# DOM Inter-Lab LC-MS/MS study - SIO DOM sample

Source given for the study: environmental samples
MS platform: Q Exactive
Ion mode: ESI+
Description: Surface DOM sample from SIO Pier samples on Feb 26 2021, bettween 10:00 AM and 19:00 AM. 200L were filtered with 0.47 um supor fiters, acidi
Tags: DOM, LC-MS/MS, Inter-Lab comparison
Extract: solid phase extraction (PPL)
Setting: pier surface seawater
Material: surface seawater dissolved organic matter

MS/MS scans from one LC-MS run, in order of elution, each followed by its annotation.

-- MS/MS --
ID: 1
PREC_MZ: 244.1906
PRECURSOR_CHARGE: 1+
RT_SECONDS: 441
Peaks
79.0542:0.03
81.0698:0.16 C6H9+
83.0854:0.11 C6H11+
85.0646:0.01
86.0598:0.02
93.0696:0.06 C7H9+
95.0852:0.14 C7H11+
96.0804:0.02
97.0645:0.04 C6H9O+
97.1009:0.09 C7H13+
100.0753:0.03
107.0852:0.12 C8H11+
109.1008:0.03
110.0961:0.03
111.0801:0.04 C7H11O+
114.0910:0.03
121.1008:0.10
123.1164:0.02
124.1117:0.05 C8H14N+
125.0957:0.03
128.1066:0.02
131.0851:0.03
135.1163:0.03
138.1273:0.03
149.1320:0.01
163.1476:0.25 C12H19+ (CH7NO3 lost)
173.1320:0.08 C13H17+ (H9NO3 lost)
180.1741:0.49 C12H22N+ (CH2O2 + H2O lost)
181.1580:0.09 C12H21O+ (CH5NO2 lost)
190.1583:0.03
191.1425:0.02
198.1846:0.08 C12H24NO+ (CH2O2 lost)
208.1689:0.52 C13H22NO+ (2 H2O lost)
209.1528:0.02
226.1794:1.00 C13H24NO2+ (H2O lost)
227.1633:0.03
Interpretation: C13H26NO3+; most likely C13H25NO3 as [M+H]+. No structure assigned. Estimated probability 0.98.
Structure candidates for C13H25NO3 [M+H]+, most likely first: 21% 13-amino-13-oxotridecanoic acid, NC(=O)CCCCCCCCCCCC(=O)O (in silico); 79% none of these

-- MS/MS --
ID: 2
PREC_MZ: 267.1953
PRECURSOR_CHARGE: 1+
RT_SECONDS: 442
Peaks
81.0700:0.09 C6H9+
93.0698:0.07 C7H9+
95.0855:0.14 C7H11+
107.0855:0.11 C8H11+
109.0648:0.13 C7H9O+
109.1011:0.09 C8H13+
119.0855:0.11 C9H11+
121.1012:0.13
123.0803:0.15
133.1011:0.16 C10H13+
135.1167:0.09 C10H15+
137.0596:0.16 C8H9O2+
145.1010:0.07 C11H13+
147.1168:0.13 C11H15+
149.0234:0.08
149.0959:0.09 C10H13O+
157.1011:0.16
161.0959:0.06
161.1324:0.09 C12H17+
163.1481:0.10 C12H19+
169.0860:0.10 C9H13O3+ (C7H14 lost)
171.1167:0.16 C13H15+ (C3H12O3 lost)
173.1324:0.12 C13H17+ (C3H10O3 lost)
175.1116:0.18
180.1744:0.13
185.1324:0.07 C14H17+ (C2H10O3 lost)
189.1272:0.13 C13H17O+ (C3H10O2 lost)
189.1637:0.09 C14H21+ (C2H6O3 lost)
203.1430:0.08 C14H19O+ (C2H8O2 lost)
213.1637:1.00 C16H21+ (3 H2O lost)
226.1801:0.47
231.1399:0.07
231.1743:0.43 C16H23O+ (2 H2O lost)
249.1483:0.15
249.1848:0.91 C16H25O2+ (H2O lost)
267.1968:0.74 C16H27O3+ precursor
Interpretation: C16H27O3+; most likely C16H26O3 as [M+H]+. No structure assigned. Estimated probability 0.93.

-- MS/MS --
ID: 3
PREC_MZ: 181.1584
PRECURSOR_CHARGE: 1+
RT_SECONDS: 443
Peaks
79.0544:0.25 C6H7+
81.0700:0.51 C6H9+
83.0493:0.51 C5H7O+ (C7H14 lost)
83.0856:0.31 C6H11+ (C6H10O lost)
85.0649:0.10 C5H9O+ (C7H12 lost)
93.0699:0.45 C7H9+ (C5H12O lost)
95.0490:0.11 C6H7O+ (C6H14 lost)
95.0855:0.41 C7H11+ (C5H10O lost)
97.0648:0.35 C6H9O+ (C6H12 lost)
97.1012:0.19 C7H13+ (C5H8O lost)
99.0440:0.21
105.0700:0.05
107.0855:0.53 C8H11+ (C4H10O lost)
109.0651:0.10 C7H9O+ (C5H12 lost)
109.1011:0.12 C8H13+ (C4H8O lost)
111.0804:0.18 C7H11O+ (C5H10 lost)
111.1168:0.16 C8H15+ (C4H6O lost)
111.9683:0.25
121.0650:0.09
121.1012:0.76
123.0804:0.58
123.1171:0.08 C9H15+ (C3H6O lost)
125.0597:0.44
125.0961:0.09 C8H13O+ (C4H8 lost)
129.9792:0.05
135.0801:0.15
135.1167:0.32 C10H15+ (C2H6O lost)
139.0753:0.14
139.1114:0.11 C9H15O+ (C3H6 lost)
139.9637:0.07
145.1011:0.09
153.1277:0.05 C10H17O+ (C2H4 lost)
163.0753:0.15
163.1118:0.37
163.1481:0.69 C12H19+ (H2O lost)
181.1590:1.00 C12H21O+ precursor
Interpretation: Composition C12H21O+; not identified further. Estimated probability 1.00.

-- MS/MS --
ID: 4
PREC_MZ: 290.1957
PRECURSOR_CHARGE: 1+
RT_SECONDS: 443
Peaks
81.0700:0.06
83.0492:0.02 C5H7O+
85.0284:0.02
93.0698:0.03 C7H9+
95.0854:0.07 C7H11+
97.0647:0.02 C6H9O+
99.0440:0.02 C5H7O2+
99.0803:0.02 C6H11O+
107.0854:0.02 C8H11+
109.1011:0.02 C8H13+
111.0439:0.16 C6H7O2+
121.1010:0.05
125.0596:0.05 C7H9O2+
131.0854:0.02
135.0803:0.02 C9H11O+
135.1166:0.03 C10H15+
137.0596:0.02
137.0959:0.02 C9H13O+
139.0753:0.02 C8H11O2+
149.1323:0.03 C11H17+
159.1166:0.08
163.1480:0.03 C12H19+
173.1321:0.05 C13H17+
177.1272:0.14 C12H17O+
181.1584:0.14 C12H21O+
183.1167:0.02
191.1428:0.03 C13H19O+ (CH9NO4 lost)
195.1379:0.03
201.1271:0.05 C14H17O+ (H11NO4 lost)
205.1222:0.02
209.1534:0.22 C13H21O2+ (CH7NO3 lost)
219.1377:0.07 C14H19O2+ (H9NO3 lost)
223.1325:0.02
237.1482:0.53 C14H21O3+ (2 H2O + NH3 lost)
255.1588:1.00 C14H23O4+ (H2O + NH3 lost)
273.1697:0.02
Interpretation: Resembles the [M+NH4]+ spectrum of 4-Oxododecanedioic acid (O=C(O)CCCCCCCC(=O)CCC(=O)O, m/z 262.1649); the precursor differs by +C2H4. (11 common, 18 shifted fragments) Ion C14H28NO5+, neutral C14H24O5. Treat the relationship as a lead only.

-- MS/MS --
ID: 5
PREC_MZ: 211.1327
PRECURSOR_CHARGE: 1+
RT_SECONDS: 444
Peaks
79.0543:0.03 C6H7+
81.0700:0.07 C6H9+
83.0492:0.03 C5H7O+
91.0541:0.07 C7H7+
93.0699:0.05 C7H9+
95.0491:0.03 C6H7O+
95.0855:0.04 C7H11+
97.0648:0.03 C6H9O+
105.0698:0.16 C8H9+
107.0491:0.10
107.0854:0.08 C8H11+
109.0647:0.04 C7H9O+
109.1011:0.04 C8H13+
111.0440:0.05
111.0804:0.06 C7H11O+
119.0854:0.08 C9H11+ (C3H8O3 lost)
121.1011:0.02
123.0803:0.02
123.1167:0.04 C9H15+ (C3H4O3 lost)
131.0855:0.03 C10H11+ (C2H8O3 lost)
133.0655:0.02
133.1011:0.93 C10H13+ (C2H6O3 lost)
135.0803:0.12 C9H11O+ (C3H8O2 lost)
137.0961:0.03 C9H13O+ (C3H6O2 lost)
143.0855:0.04
147.1167:0.35 C11H15+ (CH2O2 + H2O lost)
151.1116:0.44 C10H15O+ (C2H4O2 lost)
161.0960:0.25 C11H13O+ (CH6O2 lost)
165.1273:0.11 C11H17O+ (CH2O2 lost)
166.1589:0.03
175.1117:0.07 C12H15O+ (2 H2O lost)
179.1065:1.00 C11H15O2+ (CH4O lost)
183.1378:0.15
193.1221:0.09 C12H17O2+ (H2O lost)
193.1412:0.03
211.1328:0.34 C12H19O3+ precursor
Interpretation: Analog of Methyl jasmonate (CCC=CCC1C(=O)CCC1CC(=O)OC); mass difference -14.0157, -CH2. 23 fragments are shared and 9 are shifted. Ion C12H19O3+, neutral C12H18O3. Suggests one CH2 fewer (demethylated form or lower homolog). The link is tentative.

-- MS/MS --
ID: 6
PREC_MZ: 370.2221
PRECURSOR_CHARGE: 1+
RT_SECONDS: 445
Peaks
81.0699:0.05 C6H9+
95.0491:0.08 C6H7O+
95.0856:0.06 C7H11+
105.0697:0.06 C8H9+
107.0854:0.06 C8H11+
109.0648:0.09 C7H9O+
119.0853:0.07 C9H11+
121.1010:0.08
123.0803:0.07
133.1013:0.06 C10H13+
145.1009:0.06 C11H13+
147.1166:0.09 C11H15+
149.0958:0.10 C10H13O+
163.1113:0.08 C11H15O+
169.0856:0.12 C9H13O3+
187.1117:0.09 C13H15O+
205.1224:0.12 C13H17O2+
229.1798:0.06 C13H25O3+
233.1170:0.13
251.1274:0.08 C14H19O4+
261.1475:0.05 C16H21O3+
261.1847:0.06 C17H25O2+
271.1688:0.11 C18H23O2+ (CH9NO4 lost)
275.1615:0.06
289.1431:0.07 C17H21O4+ (C2H11NO2 lost)
289.1790:0.17 C18H25O3+ (CH7NO3 lost)
299.1634:0.06 C19H23O3+ (H9NO3 lost)
307.1532:0.11 C17H23O5+ (C2H9NO lost)
307.1897:0.14 C18H27O4+ (CH5NO2 lost)
317.1375:0.07
317.1741:0.24 C19H25O4+ (2 H2O + NH3 lost)
335.1482:0.14
335.1847:1.00 C19H27O5+ (H2O + NH3 lost)
353.1578:0.19
353.1956:0.24 C19H29O6+ (NH3 lost)
370.2236:0.06 C19H32NO6+ precursor
Interpretation: C19H32NO6+; most likely C19H28O6 as [M+NH4]+. No structure assigned. Estimated probability 0.92.

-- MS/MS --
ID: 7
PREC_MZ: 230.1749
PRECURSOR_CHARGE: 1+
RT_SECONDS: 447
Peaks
79.0544:0.03
81.0700:0.04 C6H9+
83.0856:0.02
85.0648:0.02
93.0699:0.05 C7H9+
95.0854:0.04
97.0648:0.04 C6H9O+
107.0855:0.08 C8H11+
109.1011:0.03
111.0803:0.03
111.1166:0.02
114.0914:0.02
119.0854:0.02
121.1011:0.04
125.0959:0.02
134.1044:0.02
135.0806:0.02
135.1167:0.31 C10H15+ (C2H9NO3 lost)
145.1012:0.03
149.1325:0.04 C11H17+ (CH7NO3 lost)
152.1157:0.03
152.1433:0.14 C10H18N+ (C2H6O3 lost)
153.1273:0.20 C10H17O+ (C2H7NO2 lost)
159.1169:0.03
163.1116:0.07 C11H15O+ (CH9NO2 lost)
167.1429:0.02
170.1538:0.06 C10H20NO+ (C2H4O2 lost)
177.1273:0.15 C12H17O+ (2 H2O + NH3 lost)
180.1105:0.05
180.1380:0.11 C11H18NO+ (CH6O2 lost)
181.1221:0.02
195.1378:0.32 C12H19O2+ (H2O + NH3 lost)
198.1487:1.00 C11H20NO2+ (CH4O lost)
199.1325:0.02
213.1484:0.14 C12H21O3+ (NH3 lost)
230.1728:0.02 C12H24NO3+ precursor
Interpretation: Composition C12H24NO3+; not identified further. Estimated probability 1.00.

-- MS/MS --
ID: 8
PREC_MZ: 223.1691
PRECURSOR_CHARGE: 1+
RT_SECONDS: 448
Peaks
79.0543:0.17 C6H7+
81.0700:0.90 C6H9+
93.0698:0.31 C7H9+
95.0855:1.00 C7H11+
97.0648:0.17 C6H9O+
105.0699:0.21 C8H9+
107.0855:0.59 C8H11+
109.0648:0.22 C7H9O+
109.1012:0.58 C8H13+
111.0802:0.18 C7H11O+
119.0856:0.36 C9H11+
121.0648:0.17 C8H9O+
121.1011:0.59
123.0803:0.41
123.1168:0.19 C9H15+
131.0855:0.30
133.1012:0.17 C10H13+ (C4H10O2 lost)
135.0804:0.25 C9H11O+ (C5H12O lost)
135.1168:0.31 C10H15+ (C4H8O2 lost)
145.1011:0.44 C11H13+ (C3H10O2 lost)
147.1168:0.21 C11H15+ (C3H8O2 lost)
149.0961:0.27 C10H13O+ (C4H10O lost)
159.1169:0.42 C12H15+ (C2H8O2 lost)
161.1321:0.17 C12H17+ (C2H6O2 lost)
163.0751:0.21
163.1116:0.95 C11H15O+ (C3H8O lost)
163.1482:0.29 C12H19+ (C2H4O2 lost)
165.0910:0.26 C10H13O2+ (C4H10 lost)
177.1273:0.62 C12H17O+ (C2H6O lost)
181.1223:0.20 C11H17O2+ (C3H6 lost)
187.1476:0.35 C14H19+ (2 H2O lost)
191.1066:0.49
205.0856:0.37
205.1222:0.71
205.1587:0.31 C14H21O+ (H2O lost)
223.1675:0.41 C14H23O2+ precursor
Interpretation: Composition C14H23O2+; not identified further. Estimated probability 1.00.

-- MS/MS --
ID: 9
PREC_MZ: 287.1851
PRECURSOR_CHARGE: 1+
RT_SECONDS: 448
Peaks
81.0701:0.33 C6H9+
93.0699:0.17 C7H9+
95.0855:0.54 C7H11+
97.0648:0.15 C6H9O+
105.0698:0.12 C8H9+
107.0854:0.23 C8H11+
109.0648:0.11 C7H9O+
109.1012:0.28 C8H13+
111.0804:0.14 C7H11O+
115.0753:0.19 C6H11O2+
119.0856:0.19 C9H11+
121.1011:0.31
123.0804:0.20
131.0854:0.18 C10H11+
133.1010:0.12 C10H13+
135.0804:0.16 C9H11O+
137.0961:0.12 C9H13O+
145.1011:0.17 C11H13+
147.1166:0.11 C11H15+
149.0962:0.14 C10H13O+
159.1170:0.16 C12H15+
163.1479:0.13 C12H19+
173.1326:0.13 C13H17+
187.1113:0.11 C13H15O+
187.1481:0.52 C14H19+
199.1119:0.11 C14H15O+ (CH12O4 lost)
205.1584:0.33 C14H21O+ (CH6O4 lost)
223.1690:1.00 C14H23O2+ (CH2O2 + H2O lost)
227.1432:0.12
233.1534:0.18 C15H21O2+ (3 H2O lost)
234.1565:0.13
241.1593:0.13
251.1644:0.28 C15H23O3+ (2 H2O lost)
252.1678:0.26
269.1535:0.17
269.1779:0.20
Interpretation: C15H27O5+; most likely C15H26O5 as [M+H]+. No structure assigned. Estimated probability 0.96.

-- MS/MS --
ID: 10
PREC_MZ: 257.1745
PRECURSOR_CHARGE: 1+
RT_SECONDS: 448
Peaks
79.0543:0.03 C6H7+
81.0700:0.06 C6H9+
83.0492:0.02 C5H7O+
83.0856:0.01 C6H11+
91.0542:0.03 C7H7+
93.0699:0.06 C7H9+
95.0491:0.27 C6H7O+
95.0855:0.05 C7H11+
97.0647:0.05 C6H9O+
99.0440:0.06
105.0699:0.04 C8H9+
107.0489:0.01
107.0855:0.04 C8H11+
109.0647:0.04 C7H9O+
109.1012:0.02 C8H13+
119.0855:0.05 C9H11+
121.0647:0.02
121.1011:0.03
123.0804:0.02
131.0854:0.01 C10H11+
133.1011:0.04 C10H13+
135.0804:0.02 C9H11O+
135.1167:0.03 C10H15+
137.0961:0.02 C9H13O+
143.0854:0.03
145.1010:0.05 C11H13+
159.1168:0.04 C12H15+ (C2H10O4 lost)
161.1323:0.06 C12H17+ (C2H8O4 lost)
163.1116:0.04 C11H15O+ (C3H10O3 lost)
175.1480:0.04 C13H19+ (CH6O4 lost)
179.1429:0.04
185.1323:0.07 C14H17+ (H8O4 lost)
193.1586:0.02
203.1429:0.05 C14H19O+ (3 H2O lost)
221.1535:0.88 C14H21O2+ (2 H2O lost)
239.1640:1.00 C14H23O3+ (H2O lost)
Interpretation: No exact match. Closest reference: FA 18:2;O3 ([M+H-H2O]+ 311.2217), shifted by -54.0470 (-C4H6). (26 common, 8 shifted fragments) Ion formula C14H25O4+. The formula is firmer than the structure.

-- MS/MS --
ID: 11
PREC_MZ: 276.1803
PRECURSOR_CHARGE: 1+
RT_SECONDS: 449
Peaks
81.0699:0.02
83.0492:0.03 C5H7O+
93.0698:0.02 C7H9+
95.0855:0.02 C7H11+
97.0647:0.02 C6H9O+
99.0439:0.01 C5H7O2+
99.0804:0.01
107.0855:0.02 C8H11+
109.1011:0.09 C8H13+
111.0440:0.18 C6H7O2+
111.0804:0.04 C7H11O+
119.0855:0.02 C9H11+
121.1011:0.04
127.1117:0.02
131.0855:0.02 C10H11+
135.1167:0.06 C10H15+
139.1116:0.02
145.1011:0.05 C11H13+
147.1167:0.04 C11H15+
149.0960:0.03 C10H13O+
153.1273:0.16 C10H17O+
155.0858:0.01
155.1064:0.02
163.1116:0.29 C11H15O+
173.0959:0.06 C12H13O+
181.1221:0.38 C11H17O2+ (C2H9NO3 lost)
191.1064:0.51 C12H15O2+ (CH11NO3 lost)
199.1324:0.01
209.1170:0.32 C12H17O3+ (CH9NO2 lost)
227.1276:1.00 C12H19O4+ (CH7NO lost)
241.1434:0.48 C13H21O4+ (H2O + NH3 lost)
Interpretation: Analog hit: 4-Oxododecanedioic acid | O=C(O)CCCCCCCC(=O)CCC(=O)O | [M+NH4]+ | delta +14.0157 | +CH2. (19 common, 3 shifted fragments) Likely C13H22O5, observed as [M+NH4]+. The link is tentative.

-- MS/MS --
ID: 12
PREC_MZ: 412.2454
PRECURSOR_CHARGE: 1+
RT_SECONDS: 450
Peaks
81.0700:0.10 C6H9+
86.0965:0.13 C5H12N+
93.0699:0.06 C7H9+
95.0856:0.08 C7H11+
104.1069:0.90 C5H14NO+
107.0855:0.07 C8H11+
109.0650:0.08 C7H9O+
109.1011:0.10 C8H13+
111.0803:0.07 C7H11O+
119.0854:0.07 C9H11+
123.0800:0.09
133.1012:0.06 C10H13+
155.1062:0.09 C9H15O2+
159.1167:0.07 C12H15+
172.1332:0.09 C9H18NO2+
184.0733:1.00 C5H15NO4P+
229.1800:0.06 C13H25O3+
257.1531:0.06
299.1634:0.07
313.1795:0.07
317.1740:0.07
331.1528:0.08
331.1901:0.13
341.1744:0.09
349.1656:0.12
349.1976:0.09
359.1475:0.07
359.1852:0.17
363.1416:0.06
363.1820:0.07
377.1573:0.17
377.1957:0.25
394.2363:0.11 C18H37NO6P+ (H2O lost)
395.1630:0.13
395.2063:0.12
412.2449:0.21 C18H39NO7P+ precursor
Interpretation: lysophosphatidylcholine; LPC 10:0; C18H38NO7P; [M+H]+.

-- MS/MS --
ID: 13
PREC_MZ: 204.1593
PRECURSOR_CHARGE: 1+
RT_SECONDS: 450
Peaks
81.0700:0.01
109.1012:1.00 C8H13+ (C2H9NO3 lost)
137.0960:0.08 C9H13O+ (CH9NO2 lost)
155.1066:0.20 C9H15O2+ (CH7NO lost)
173.1171:0.18 C9H17O3+ (CH5N lost)
187.1327:0.05 C10H19O3+ (NH3 lost)
Interpretation: Composition C10H22NO3+; not identified further. Estimated probability 1.00.

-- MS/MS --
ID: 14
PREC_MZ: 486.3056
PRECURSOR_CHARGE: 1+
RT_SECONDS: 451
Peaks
81.0700:0.07 C6H9+
84.0808:0.05 C5H10N+
95.0855:0.01
99.0440:0.01
101.0233:0.18 C4H5O3+
102.0913:0.05 C5H12NO+
119.0338:0.03
123.1167:0.19 C9H15+
145.0495:0.16 C6H9O4+
161.0811:0.02
187.0965:0.06 C9H15O4+
202.1072:0.07 C9H16NO4+
204.1229:0.03
244.1542:1.00 C12H22NO4+
270.1699:0.04
326.2325:0.02
486.3057:0.46 C25H44NO8+ precursor
Interpretation: Tentative composition C25H44NO8+. Estimated probability 0.73.

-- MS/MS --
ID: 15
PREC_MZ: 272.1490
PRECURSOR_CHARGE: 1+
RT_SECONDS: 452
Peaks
83.0492:0.01
95.0854:0.01
97.0647:0.02
99.0440:0.02
111.0440:0.08 C6H7O2+
139.0388:1.00 C7H7O3+
153.0546:0.02
167.0338:0.53
181.0494:0.09
185.0442:0.02
195.1013:0.02
199.0599:0.16 C9H11O5+ (C4H11N lost)
219.1377:0.01
223.0963:0.04 C12H15O4+ (CH7NO lost)
237.1484:0.02
255.1225:0.01
255.1587:0.01
272.1510:0.01 C13H22NO5+ precursor
Interpretation: C13H22NO5+; most likely C13H18O5 as [M+NH4]+. No structure assigned. Estimated probability 0.93.

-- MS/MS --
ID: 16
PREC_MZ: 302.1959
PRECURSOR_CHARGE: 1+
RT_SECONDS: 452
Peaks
81.0700:0.04 C6H9+
95.0855:0.14 C7H11+
97.0648:0.48 C6H9O+
99.0441:1.00 C5H7O2+
99.0804:0.10 C6H11O+
101.0597:0.07 C5H9O2+
107.0855:0.04 C8H11+
109.0648:0.04 C7H9O+
109.1011:0.07 C8H13+
111.0805:0.04 C7H11O+
113.0597:0.23 C6H9O2+
115.0753:0.11 C6H11O2+
121.1012:0.03
123.0804:0.14
125.0961:0.04 C8H13O+
127.0753:0.16 C7H11O2+
141.0909:0.03
147.1167:0.04
149.0598:0.06 C9H9O2+
157.0860:0.33 C8H13O3+
167.1067:0.05 C10H15O2+
175.1115:0.03
185.1178:0.03
189.1275:0.07 C13H17O+
197.1899:0.06 C13H25O+
207.1379:0.11 C13H19O2+ (C2H9NO3 lost)
217.1224:0.12 C14H17O2+ (CH11NO3 lost)
221.1531:0.03
235.1328:0.36 C14H19O3+ (CH9NO2 lost)
239.1640:0.03
249.1484:0.05 C15H21O3+ (2 H2O + NH3 lost)
253.1432:0.14 C14H21O4+ (CH7NO lost)
261.1096:0.20
267.1609:0.11
285.1696:0.09 C15H25O5+ (NH3 lost)
302.1974:0.06 C15H28NO5+ precursor
Interpretation: Composition C15H28NO5+; not identified further. Estimated probability 0.98.

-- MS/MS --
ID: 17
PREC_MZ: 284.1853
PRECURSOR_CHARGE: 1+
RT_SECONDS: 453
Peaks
95.0855:0.09 C7H11+
97.0648:0.14 C6H9O+
99.0439:0.02
107.0855:0.04
109.0647:0.03
113.0597:0.03
113.0961:0.27 C7H13O+
119.0857:0.03
121.1012:0.03
123.0806:0.03
125.0959:0.03
133.1012:0.02
137.0961:0.04 C9H13O+
139.0753:0.03
145.1013:0.02
147.1167:0.03
155.1066:1.00 C9H15O2+
161.1326:0.03
163.0752:0.07
165.0910:0.05 C10H13O2+
169.0858:0.02
182.0498:0.05
189.0918:0.02
189.1272:0.05 C13H17O+ (C2H9NO3 lost)
203.1433:0.05 C14H19O+ (CH7NO3 lost)
207.1378:0.05 C13H19O2+ (C2H7NO2 lost)
209.1168:0.03
221.1176:0.02
221.1535:0.07 C14H21O2+ (CH5NO2 lost)
223.1320:0.03
231.0697:0.02
231.1378:0.07 C15H19O2+ (2 H2O + NH3 lost)
249.1112:0.03
249.1485:0.21 C15H21O3+ (H2O + NH3 lost)
267.1237:0.03
267.1590:0.19 C15H23O4+ (NH3 lost)
Interpretation: C15H26NO4+; most likely C15H22O4 as [M+NH4]+. No structure assigned. Estimated probability 0.94.

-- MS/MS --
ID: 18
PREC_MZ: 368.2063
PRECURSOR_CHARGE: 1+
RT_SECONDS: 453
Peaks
107.0854:0.11 C8H11+
109.0649:0.13 C7H9O+
119.0855:0.09 C9H11+
123.0804:0.09
145.1009:0.10 C11H13+
159.1169:0.11 C12H15+
171.1167:0.10 C13H15+
173.1324:0.08 C13H17+
185.1325:0.08 C14H17+
213.1281:0.08
227.1430:0.11 C16H19O+
231.1369:0.08
241.1586:0.09 C17H21O+
245.1533:0.19 C16H21O2+
255.1385:0.09 C17H19O2+
259.1348:0.09
259.1690:0.21 C17H23O2+
263.1637:0.09 C16H23O3+
269.1534:0.17 C18H21O2+ (CH9NO4 lost)
273.1483:0.14 C17H21O3+ (C2H9NO3 lost)
287.1639:0.46 C18H23O3+ (CH7NO3 lost)
291.1585:0.12 C17H23O4+ (C2H7NO2 lost)
297.1479:0.11 C19H21O3+ (H9NO3 lost)
305.1381:0.11 C17H21O5+ (C2H9NO lost)
305.1744:0.37 C18H25O4+ (CH5NO2 lost)
309.1696:0.14 C17H25O5+ (C2H5NO lost)
315.1589:0.38 C19H23O4+ (2 H2O + NH3 lost)
315.1953:0.17
319.1540:0.10 C18H23O5+ (CH7NO lost)
333.1313:0.14
333.1693:0.88 C19H25O5+ (H2O + NH3 lost)
333.2058:0.15
351.1418:0.16
351.1798:1.00 C19H27O6+ (NH3 lost)
351.2159:0.09
368.2078:0.21 C19H30NO6+ precursor
Interpretation: C19H30NO6+; most likely C19H26O6 as [M+NH4]+. No structure assigned. Estimated probability 0.97.
